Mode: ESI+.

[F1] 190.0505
89.039:126[C7H5+] 116.050:749[C8H6N+ loss of C2H2O3] 117.054:58 128.050:52 144.045:999[C9H6NO+ loss of CH2O2] 145.048:80 162.056:566[C9H8NO2+ loss of CO] 163.060:42
Result: C10H7NO3, seen as [M+H]+. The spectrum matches Kynurenic acid, O=C(O)c1cc(=O)c2ccccc2[nH]1 (MSI level 2). Class: Organoheterocyclic compounds / Quinolines and derivatives. RT = 3.4 min

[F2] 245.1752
81.071:190[C6H9+] 91.054:160[C7H7+] 93.070:342[C7H9+] 95.087:274[C7H11+] 107.086:958[C8H11+] 108.088:125 109.102:353[C8H13+] 121.102:567[C9H13+] 135.117:255[C10H15+] 139.075:152 153.091:203 163.149:999[C12H19+ loss of CH6O4] 173.136:131 209.156:140[C13H21O2+ loss of 2 H2O]
Result: Likely formula C13H24O4 ([M+H]+, ion C13H25O4+). RT = 3.4 min

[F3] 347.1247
136.062:752[C4H10NO4+] 204.065:179[C11H10NO3+] 213.065:145 227.081:153[C13H11N2O2+] 255.077:343[C14H11N2O3+ loss of C3H8O3] 265.096:138 269.091:311 273.089:170[C14H13N2O4+ loss of C3H6O2] 283.109:497[C16H15N2O3+ loss of CH2O2 + H2O] 293.093:180[C17H13N2O3+ loss of 3 H2O] 311.103:999[C17H15N2O4+ loss of 2 H2O] 312.104:155 329.114:989[C17H17N2O5+ loss of H2O] 330.115:148
Result: Tentative composition C17H19N2O6+. RT = 3.5 min

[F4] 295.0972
107.050:106[C7H7O+] 173.061:154[C11H9O2+] 179.087:104[C14H11+] 197.097:95[C14H13O+ loss of C4H2O3] 207.081:197[C15H11O+ loss of C3H4O3] 210.069:122 221.097:427[C16H13O+ loss of C2H2O3] 225.092:463[C15H13O2+ loss of C3H2O2] 249.092:665[C17H13O2+ loss of CH2O2] 250.096:109 267.102:999[C17H15O3+ loss of CO] 268.106:161 277.087:221[C18H13O3+ loss of H2O] 295.097:286[precursor]
Result: Ion formula C18H15O4+; adduct and structure open. RT = 3.7 min

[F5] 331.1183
107.049:95[C7H7O+] 173.060:122[C11H9O2+] 207.081:167[C15H11O+] 210.068:98 221.097:391[C16H13O+] 222.100:77 225.092:611[C15H13O2+] 239.108:81[C16H15O2+ loss of C2H4O4] 249.091:597[C17H13O2+ loss of CH6O4] 250.095:102 267.102:999[C17H15O3+ loss of CH2O2 + H2O] 268.106:194 277.086:145[C18H13O3+ loss of 3 H2O] 295.097:226[C18H15O4+ loss of 2 H2O]
Result: Likely formula C18H18O6 ([M+H]+, ion C18H19O6+). RT = 3.7 min

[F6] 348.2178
83.050:49[C5H7O+] 101.061:98[C5H9O2+] 118.066:92[C8H8N+] 202.159:59[C14H20N+] 230.155:926[C15H20NO+] 231.158:145 248.166:222[C15H22NO2+] 348.217:999[precursor]
Result: Ion formula C20H30NO4+; adduct and structure open. RT = 3.8 min

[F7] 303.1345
200.098:94 201.141:132[C13H17N2+] 212.107:171[C14H14NO+ loss of C2H5NO3] 214.116:104 215.082:241[C12H11N2O2+ loss of C4H8O2] 215.119:103[C13H15N2O+ loss of C3H4O3] 228.089:232 229.098:159[C13H13N2O2+ loss of C3H6O2] 229.134:625[C14H17N2O+ loss of C2H2O3] 242.105:113 243.113:346[C14H15N2O2+ loss of C2H4O2] 257.130:999[C15H17N2O2+ loss of CH2O2] 258.132:133 285.123:305[C16H17N2O3+ loss of H2O]
Result: Ion formula C16H19N2O4+; adduct and structure open. RT = 3.9 min

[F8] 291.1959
81.071:999[C6H9+] 91.054:461[C7H7+] 93.071:506[C7H9+] 105.070:443[C8H9+] 107.050:356[C7H7O+] 109.064:460[C7H9O+] 119.085:489[C9H11+] 131.085:300[C10H11+] 133.100:453[C10H13+] 145.103:325[C11H13+] 147.081:294[C10H11O+] 147.118:352[C11H15+] 149.098:276 271.187:281
Result: Ion formula C18H27O3+; adduct and structure open. RT = 4.0 min

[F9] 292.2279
120.082:33[C8H10N+] 121.089:144 134.097:74[C9H12N+] 163.135:33 176.144:43[C12H18N+] 246.223:143[C17H28N+ loss of CH2O2] 274.217:798[C18H28NO+ loss of H2O] 275.221:146 292.228:999[precursor]
Result: Likely formula C18H29NO2 ([M+H]+, ion C18H30NO2+). RT = 4.3 min

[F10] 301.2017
81.071:723[C6H9+] 93.071:245[C7H9+] 95.086:999[C7H11+] 109.102:733[C8H13+] 119.087:195[C9H11+] 121.102:497[C9H13+] 131.086:224[C10H11+] 133.102:289[C10H13+] 135.117:549[C10H15+] 137.096:225[C9H13O+] 145.102:249[C11H13+] 149.096:210[C10H13O+] 201.164:637[C15H21+] 219.175:238[C15H23O+ loss of CH6O4]
Result: Likely formula C16H28O5 ([M+H]+, ion C16H29O5+). RT = 4.9 min

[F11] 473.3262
119.087:136[C9H11+] 145.102:173[C11H13+] 147.118:135[C11H15+] 159.117:149[C12H15+] 161.133:146[C12H17+] 173.133:281[C13H17+] 175.150:302[C13H19+] 177.164:999[C13H21+] 187.148:451[C14H19+] 189.165:246[C14H21+] 199.149:134[C15H19+] 233.153:336[C15H21O2+] 455.315:140[C29H43O4+ loss of H2O] 473.326:140[precursor]
Result: Ion formula C29H45O5+; adduct and structure open. RT = 5.0 min

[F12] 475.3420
119.086:164[C9H11+] 145.101:160[C11H13+] 147.117:133[C11H15+] 159.119:141[C12H15+] 161.134:137[C12H17+] 173.133:231[C13H17+] 175.149:241[C13H19+] 177.164:999[C13H21+] 178.168:144 185.132:126[C14H17+] 187.150:277[C14H19+] 189.164:215[C14H21+] 199.149:175[C15H19+] 201.164:145[C15H21+]
Result: Likely formula C29H46O5 ([M+H]+, ion C29H47O5+). RT = 5.0 min

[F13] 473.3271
119.086:446[C9H11+] 145.102:712[C11H13+] 147.118:529[C11H15+] 159.118:878[C12H15+] 161.133:441[C12H17+] 173.133:764[C13H17+] 175.149:444[C13H19+] 185.133:855[C14H17+] 187.149:999[C14H19+] 189.164:395[C14H21+] 191.144:470[C13H19O+] 199.149:446[C15H19+] 201.164:434[C15H21+] 391.300:447[C28H39O+ loss of CH6O4]
Result: Likely formula C29H44O5 ([M+H]+, ion C29H45O5+). RT = 5.2 min

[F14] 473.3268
119.087:473[C9H11+] 133.102:433[C10H13+] 145.102:884[C11H13+] 147.117:576[C11H15+] 159.118:897[C12H15+] 173.133:969[C13H17+] 175.149:462[C13H19+] 185.133:833[C14H17+] 187.149:999[C14H19+] 189.164:412[C14H21+] 191.143:500[C13H19O+] 199.148:654[C15H19+] 201.165:648[C15H21+] 233.155:500
Result: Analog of ilexgeninA (CC1CCC2(C(=O)O)CCC3(C)C(=CCC4C5(C)CCC(O)C(C)(C(=O)O)C5CCC43C)C2C1(C)O); mass difference -30.0106, -CH2O. 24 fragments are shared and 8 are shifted. That gives C29H44O5 ([M+H]+). The link is tentative. RT = 5.2 min

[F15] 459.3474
107.087:224[C8H11+] 119.086:272[C9H11+] 121.101:281[C9H13+] 135.117:193[C10H15+] 145.102:183[C11H13+] 147.118:212[C11H15+] 149.133:290[C11H17+] 161.133:201[C12H17+] 173.133:215[C13H17+] 175.149:369[C13H19+] 177.165:999[C13H21+] 178.168:192 189.164:324[C14H21+] 201.165:219[C15H21+]
Result: Likely formula C29H46O4 ([M+H]+, ion C29H47O4+). RT = 5.7 min

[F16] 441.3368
95.086:688[C7H11+] 119.086:510[C9H11+] 121.102:507[C9H13+] 133.101:624[C10H13+] 135.117:500[C10H15+] 145.102:616[C11H13+] 147.117:680[C11H15+] 159.117:444[C12H15+] 161.133:785[C12H17+] 173.133:604[C13H17+] 175.149:999[C13H19+] 177.164:580[C13H21+] 187.150:874[C14H19+] 189.164:531[C14H21+]
Result: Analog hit: Asiatic Acid | CC1CCC2(C(=O)O)CCC3(C)C(=CCC4C5(C)CC(O)C(O)C(C)(CO)C5CCC43C)C2C1C | [M+H-H2O]+ | delta -30.0106 | -CH2O. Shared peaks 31, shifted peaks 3. Ion formula C29H45O3+. The formula is firmer than the structure. RT = 5.7 min

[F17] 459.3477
121.102:440[C9H13+] 147.118:497[C11H15+] 149.133:656[C11H17+] 159.117:818[C12H15+] 161.133:640[C12H17+] 173.133:765[C13H17+] 175.149:589[C13H19+] 177.165:999[C13H21+] 187.148:554[C14H19+] 189.164:570[C14H21+] 199.148:443[C15H19+] 201.164:457[C15H21+] 383.295:543 441.341:611[C29H45O3+ loss of H2O]
Result: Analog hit: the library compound | CC1CCC2(C(=O)O)CCC3(C)C(=CCC4C5(C)C(O)C(O)C(O)C(C)(C)C5CCC43C)C2C1(C)O | [M+H]+ | delta -46.0055 | -CH2O2. 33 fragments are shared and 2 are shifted. So [M+H]+ of C29H46O4. The scaffold is a hypothesis. RT = 5.7 min

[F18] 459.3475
119.086:412[C9H11+] 121.102:392[C9H13+] 145.101:437[C11H13+] 159.118:999[C12H15+] 173.133:705[C13H17+] 175.149:530[C13H19+] 177.164:457[C13H21+] 187.148:485[C14H19+] 191.144:371[C13H19O+] 199.149:525[C15H19+] 201.164:401[C15H21+] 217.160:435[C15H21O+] 383.294:547[C26H39O2+ loss of C3H8O2] 441.336:682[C29H45O3+ loss of H2O]
Result: Ion formula C29H47O4+; adduct and structure open. RT = 5.7 min

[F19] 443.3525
107.086:498[C8H11+] 119.086:539[C9H11+] 121.102:621[C9H13+] 133.102:664[C10H13+] 135.117:483[C10H15+] 147.117:769[C11H15+] 149.133:554[C11H17+] 161.134:500[C12H17+] 173.133:574[C13H17+] 175.150:589[C13H19+] 177.164:600[C13H21+] 189.165:999[C14H21+] 203.180:433[C15H23+] 443.353:433[precursor]
Result: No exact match. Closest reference: Soyaspongenol C, CC1(C)C=CC2(C)CCC3(C)C(=CCC4C5(C)CCC(O)C(C)(CO)C5CCC43C)C2C1 ([M+H]+ 441.3727), shifted by +1.9793 (+O -CH2). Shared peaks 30, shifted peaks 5. So [M+H]+ of C29H46O3. The formula is firmer than the structure. RT = 5.8 min

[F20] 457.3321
107.087:465[C8H11+] 119.086:513[C9H11+] 133.101:770[C10H13+] 145.102:481[C11H13+] 147.118:917[C11H15+] 149.134:714[C11H17+] 159.118:490[C12H15+] 161.134:758[C12H17+] 163.149:484[C12H19+] 173.133:473[C13H17+] 175.149:705[C13H19+] 187.149:843[C14H19+] 189.165:999[C14H21+] 201.164:638[C15H21+]
Result: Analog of 3-Hydroxy-11-ursen-28,13-olide (CC1CCC23CCC4(C)C5(C)CCC6C(C)(C)C(O)CCC6(C)C5C=CC4(OC2=O)C3C1C); mass difference +1.9793, +O -CH2. (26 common, 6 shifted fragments) So [M+H]+ of C29H44O4. The link is tentative. RT = 5.9 min

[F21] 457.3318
109.102:390[C8H13+] 119.086:390[C9H11+] 121.102:458[C9H13+] 133.102:569[C10H13+] 145.102:367[C11H13+] 147.117:533[C11H15+] 149.134:554[C11H17+] 161.133:387[C12H17+] 163.148:347[C12H19+] 175.148:410[C13H19+] 177.165:369[C13H21+] 187.149:573[C14H19+] 189.165:999[C14H21+] 201.166:339[C15H21+]
Result: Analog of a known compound (C=C(C)C1CCC2(C(=O)O)CCC3(C)C(CCC4C5(C)CCC(=O)C(C)(C)C5C(O)CC43C)C12); mass difference -14.0157, -CH2. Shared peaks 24, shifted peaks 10. Ion C29H45O4+, neutral C29H44O4. The link is tentative. RT = 5.9 min

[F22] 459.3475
119.086:281[C9H11+] 121.102:245[C9H13+] 145.102:275[C11H13+] 147.118:271[C11H15+] 159.117:256[C12H15+] 161.133:317[C12H17+] 173.133:379[C13H17+] 175.149:381[C13H19+] 177.164:411[C13H21+] 187.149:975[C14H19+] 189.164:378[C14H21+] 201.165:449[C15H21+] 233.154:999[C15H21O2+] 247.170:281[C16H23O2+]
Result: Ion formula C29H47O4+; adduct and structure open. Likely class: Prenol lipids. RT = 6.0 min

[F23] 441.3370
119.086:286[C9H11+] 121.102:213[C9H13+] 145.102:290[C11H13+] 147.117:234[C11H15+] 159.117:209[C12H15+] 161.133:284[C12H17+] 173.133:310[C13H17+] 175.148:268[C13H19+] 177.164:214[C13H21+] 187.149:761[C14H19+] 189.165:271[C14H21+] 201.164:286[C15H21+] 233.154:999[C15H21O2+] 423.327:200[C29H43O2+ loss of H2O]
Result: Ion formula C29H45O3+; adduct and structure open. RT = 6.0 min.
Structure candidates for C29H44O3 [M+H]+, most likely first: Akebonic Acid, C=C1CCC2(C(=O)O)CCC3(C)C(=CCC4C5(C)CCC(O)C(C)(C)C5CCC43C)C2C1, p=0.12; something else, p=0.88

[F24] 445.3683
107.087:420[C8H11+] 119.086:548[C9H11+] 121.102:483[C9H13+] 133.101:475[C10H13+] 147.117:455[C11H15+] 159.118:651[C12H15+] 161.134:715[C12H17+] 175.148:590[C13H19+] 189.165:499[C14H21+] 201.164:949[C15H21+] 215.180:400[C16H23+] 219.175:999[C15H23O+] 409.346:511[C29H45O+ loss of 2 H2O] 427.358:423[C29H47O2+ loss of H2O]
Result: Likely formula C29H48O3 ([M+H]+, ion C29H49O3+). RT = 6.1 min

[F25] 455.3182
109.102:340[C8H13+] 119.086:416[C9H11+] 121.101:380[C9H13+] 145.100:300[C11H13+] 147.117:412[C11H15+] 149.133:369[C11H17+] 159.119:581[C12H15+] 161.132:438[C12H17+] 173.134:497[C13H17+] 175.147:437[C13H19+] 177.165:653[C13H21+] 187.149:999[C14H19+] 201.165:426[C15H21+] 233.154:794[C15H21O2+]
Result: Ion formula C29H43O4+; adduct and structure open. RT = 6.2 min

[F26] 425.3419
95.086:206[C7H11+] 107.086:255[C8H11+] 109.101:223[C8H13+] 119.085:171[C9H11+] 121.101:201[C9H13+] 133.102:166[C10H13+] 135.117:195[C10H15+] 149.133:228[C11H17+] 175.149:169[C13H19+] 177.164:388[C13H21+] 189.164:999[C14H21+] 191.181:256[C14H23+] 201.164:345[C15H21+] 203.180:600[C15H23+]
Result: Ion formula C29H45O2+; adduct and structure open. Likely class: Prenol lipids. RT = 7.3 min

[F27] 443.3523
95.086:258[C7H11+] 109.102:283[C8H13+] 119.086:274[C9H11+] 121.102:231[C9H13+] 133.101:265[C10H13+] 147.116:303[C11H15+] 161.132:273[C12H17+] 163.149:225[C12H19+] 173.133:233[C13H17+] 175.149:464[C13H19+] 177.165:334[C13H21+] 189.164:999[C14H21+] 203.179:309[C15H23+] 397.346:391[C28H45O+ loss of CH2O2]
Result: Ion formula C29H47O3+; adduct and structure open. RT = 7.6 min.
Structure candidates for C29H46O3 [M+H]+, most likely first: CC(=O)C1CCC2(C=O)CCC3(C)C(CCC4C5(C)CCC(O)C(C)(C)C5CCC43C)C12, p=0.18; C=C(C)C1CCC2(C(=O)O)CCC3C(CCC4C3(C)CCC3C(C)(C)C(O)CCC34C)C12, p=0.08; something else, p=0.74

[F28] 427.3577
119.087:519[C9H11+] 121.102:354[C9H13+] 133.102:549[C10H13+] 135.118:372[C10H15+] 147.117:377[C11H15+] 159.117:538[C12H15+] 161.133:604[C12H17+] 173.134:363[C13H17+] 175.149:713[C13H19+] 187.148:328[C14H19+] 189.164:707[C14H21+] 201.164:999[C15H21+] 215.179:663[C16H23+] 409.348:569[C29H45O+ loss of H2O]
Result: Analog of Soyaspongenol C (CC1(C)C=CC2(C)CCC3(C)C(=CCC4C5(C)CCC(O)C(C)(CO)C5CCC43C)C2C1); mass difference -14.0157, -CH2. (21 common, 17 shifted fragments) Formula C29H46O2, [M+H]+. Probably one CH2 fewer (demethylated form or lower homolog); the site is not known. The formula is firmer than the structure. RT = 8.1 min

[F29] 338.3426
81.071:405[C6H9+] 83.086:639[C6H11+] 93.071:422[C7H9+] 95.087:513[C7H11+] 97.102:999[C7H13+] 100.076:443[C5H10NO+] 107.086:506[C8H11+] 111.081:382[C7H11O+] 114.093:525[C6H12NO+] 121.101:496[C9H13+] 135.117:659[C10H15+] 149.133:481[C11H17+] 303.306:373[C22H39+ loss of H2O + NH3] 338.342:548[precursor]
Result: Ion formula C22H44NO+; adduct and structure open. Likely class: Fatty Acyls. RT = 9.1 min

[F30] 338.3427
83.086:781[C6H11+] 93.071:488[C7H9+] 95.086:736[C7H11+] 97.065:454[C6H9O+] 97.102:976[C7H13+] 100.076:537[C5H10NO+] 107.086:534[C8H11+] 109.102:468[C8H13+] 111.081:499[C7H11O+] 114.092:448[C6H12NO+] 121.102:675[C9H13+] 135.117:999[C10H15+] 149.133:683[C11H17+] 338.342:666[precursor]
Result: Ion formula C22H44NO+; adduct and structure open. RT = 9.1 min

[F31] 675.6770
97.103:79[C7H13+] 111.117:49[C8H15+] 125.098:46[C8H13O+] 135.118:47[C10H15+] 142.124:48[C8H16NO+] 177.164:55[C13H21+] 184.170:45[C11H22NO+] 237.107:50 282.280:47[C18H36NO+] 303.304:173 321.315:244[C22H41O+] 322.319:87 338.342:999[C22H44NO+] 339.345:187
Result: Ion formula C44H87N2O2+; adduct and structure open. Likely class: Fatty Acyls. RT = 9.2 min

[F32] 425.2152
123.043:311[C5H8NaO2+] 179.068:354[C8H12NaO3+] 181.084:307[C8H14NaO3+] 193.085:323[C9H14NaO3+] 195.099:392[C9H16NaO3+] 223.096:233 235.133:238 237.110:999[C11H18NaO4+] 251.126:261[C12H20NaO4+] 293.136:223[C14H22NaO5+] 295.152:270[C14H24NaO5+] 367.208:150[C18H32NaO6+ loss of C2H2O2] 423.221:214 425.216:349[precursor]
Result: Likely formula C20H34O8 ([M+Na]+, ion C20H34NaO8+). RT = 10.4 min

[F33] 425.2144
123.042:573[C5H8NaO2+] 137.058:196[C6H10NaO2+] 151.073:223[C7H12NaO2+] 177.088:274[C9H14NaO2+] 179.068:506[C8H12NaO3+] 181.083:284[C8H14NaO3+] 193.085:328[C9H14NaO3+] 195.099:362[C9H16NaO3+] 223.094:214[C10H16NaO4+] 235.131:259[C12H20NaO3+] 237.109:999[C11H18NaO4+] 295.151:473[C14H24NaO5+] 423.237:305 425.216:318[precursor]
Result: Likely formula C20H34O8 ([M+Na]+, ion C20H34NaO8+). RT = 11.9 min

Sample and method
Organism: Ceratotherium simum simum
Instrument: maXis
Preparation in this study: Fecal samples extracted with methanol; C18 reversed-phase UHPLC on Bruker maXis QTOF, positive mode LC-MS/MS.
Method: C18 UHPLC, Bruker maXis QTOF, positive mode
Extract: methanol
Material: feces
Study: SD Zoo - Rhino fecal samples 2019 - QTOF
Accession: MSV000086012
